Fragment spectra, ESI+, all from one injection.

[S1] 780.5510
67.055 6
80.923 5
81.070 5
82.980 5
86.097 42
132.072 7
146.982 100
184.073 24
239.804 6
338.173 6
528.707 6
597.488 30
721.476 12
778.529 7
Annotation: Likely formula C42H80NO8P ([M+Na]+, ion C42H80NNaO8P+). Class: Glycerophospholipids. Elutes at 5.5 min.

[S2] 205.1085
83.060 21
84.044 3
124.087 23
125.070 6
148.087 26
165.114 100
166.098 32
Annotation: Ion formula probably C10H13N4O+. Elutes at 5.5 min.

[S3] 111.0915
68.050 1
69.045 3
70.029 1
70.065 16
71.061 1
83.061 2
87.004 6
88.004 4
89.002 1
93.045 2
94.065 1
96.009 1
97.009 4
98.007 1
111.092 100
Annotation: The ion is C6H11N2+. Elutes at 5.7 min.

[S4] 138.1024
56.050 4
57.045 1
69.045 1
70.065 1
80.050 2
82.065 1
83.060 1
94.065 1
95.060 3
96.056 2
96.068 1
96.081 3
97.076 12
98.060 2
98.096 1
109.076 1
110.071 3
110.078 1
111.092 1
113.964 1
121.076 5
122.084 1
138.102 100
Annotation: The ion is C7H12N3+. Elutes at 5.7 min.

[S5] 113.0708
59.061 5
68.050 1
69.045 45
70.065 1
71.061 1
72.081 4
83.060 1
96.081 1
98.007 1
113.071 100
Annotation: Likely formula C5H8N2O ([M+H]+, ion C5H9N2O+). Class: Azoles. Elutes at 5.4 min.
Structure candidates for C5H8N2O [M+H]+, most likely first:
- OCCn1ccnc1 (0.56)
- not listed (0.44)

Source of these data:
Acquired on: Q Exactive
Run type: blank
Method: Kinetex 1.3 um C18
Dataset: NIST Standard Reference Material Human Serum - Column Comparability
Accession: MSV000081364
